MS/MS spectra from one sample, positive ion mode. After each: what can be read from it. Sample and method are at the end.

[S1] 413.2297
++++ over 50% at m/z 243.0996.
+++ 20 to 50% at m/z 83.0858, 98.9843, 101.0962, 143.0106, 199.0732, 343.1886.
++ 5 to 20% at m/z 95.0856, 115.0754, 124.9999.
Ion C18H38O8P+, likely [M+H]+ of C18H37O8P; structure open. Likely class: Organic phosphoric acids and derivatives. Estimated probability 0.90. Retention time: 572 s.
Peak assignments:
- 83.0858 C6H11+
- 95.0856 C7H11+
- 98.9843 H4O4P+
- 101.0962 C6H13O+
- 115.0754 C6H11O2+
- 124.9999 C2H6O4P+
- 143.0106 C2H8O5P+
- 199.0732 C6H16O5P+
- 243.0996 C8H20O6P+ loss of C10H18O2
- 343.1886 C14H32O7P+ loss of C4H6O

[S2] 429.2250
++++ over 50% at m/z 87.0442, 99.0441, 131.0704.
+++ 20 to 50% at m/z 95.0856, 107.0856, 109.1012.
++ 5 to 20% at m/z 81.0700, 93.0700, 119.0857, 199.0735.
Ion C23H34NaO6+, likely [M+Na]+ of C23H34O6; structure open. Another ion of the same compound would help confirm this. Estimated probability 0.90. Retention time: 585 s.
Peak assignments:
- 81.0700 C6H9+
- 87.0442 C4H7O2+
- 93.0700 C7H9+
- 95.0856 C7H11+
- 99.0441 C5H7O2+
- 107.0856 C8H11+
- 109.1012 C8H13+
- 119.0857 C9H11+
- 131.0704 C6H11O3+
- 199.0735 C11H12NaO2+

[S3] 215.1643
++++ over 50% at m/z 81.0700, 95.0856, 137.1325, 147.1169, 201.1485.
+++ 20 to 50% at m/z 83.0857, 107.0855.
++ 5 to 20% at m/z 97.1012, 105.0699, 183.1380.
Ion C12H23O3+, likely [M+H]+ of C12H22O3; structure open. Estimated probability 1.00. Retention time: 570 s.
Peak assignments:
- 81.0700 C6H9+ loss of C6H14O3
- 83.0857 C6H11+ loss of C6H12O3
- 95.0856 C7H11+ loss of C5H12O3
- 97.1012 C7H13+ loss of C5H10O3
- 105.0699 C8H9+ loss of C4H14O3
- 107.0855 C8H11+ loss of C4H12O3
- 137.1325 C10H17+ loss of C2H6O3
- 147.1169 C11H15+ loss of CH8O3
- 183.1380 C11H19O2+ loss of CH4O
- 201.1485 C11H21O3+ loss of CH2

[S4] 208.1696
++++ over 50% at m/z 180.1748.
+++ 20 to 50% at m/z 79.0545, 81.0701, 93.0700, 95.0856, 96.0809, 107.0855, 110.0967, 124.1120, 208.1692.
Ion formula probably C13H22NO+. Estimated probability 0.58. Retention time: 554 s.
Peak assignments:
- 79.0545 C6H7+ loss of C7H15NO
- 81.0701 C6H9+ loss of C7H13NO
- 93.0700 C7H9+ loss of C6H13NO
- 95.0856 C7H11+ loss of C6H11NO
- 96.0809 C6H10N+ loss of C7H12O
- 107.0855 C8H11+ loss of C5H11NO
- 110.0967 C7H12N+ loss of C6H10O
- 124.1120 C8H14N+ loss of C5H8O
- 180.1748 C12H22N+ loss of CO
- 208.1692 C13H22NO+ precursor

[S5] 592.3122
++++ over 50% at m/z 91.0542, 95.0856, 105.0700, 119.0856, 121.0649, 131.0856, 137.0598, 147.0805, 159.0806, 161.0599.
Ion C31H46NO10+, likely [M+NH4]+ of C31H42O10; structure open. Estimated probability 0.90. Retention time: 557 s.
Peak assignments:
- 91.0542 C7H7+
- 95.0856 C7H11+
- 105.0700 C8H9+
- 119.0856 C9H11+
- 121.0649 C8H9O+
- 131.0856 C10H11+
- 137.0598 C8H9O2+
- 147.0805 C10H11O+
- 159.0806 C11H11O+
- 161.0599 C10H9O2+

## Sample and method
Mass spectrometer: Q Exactive
Study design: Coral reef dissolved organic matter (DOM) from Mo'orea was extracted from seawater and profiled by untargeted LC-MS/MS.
Run type: standard
Method: Q Exactive LC-MS/MS, PPL extract
Data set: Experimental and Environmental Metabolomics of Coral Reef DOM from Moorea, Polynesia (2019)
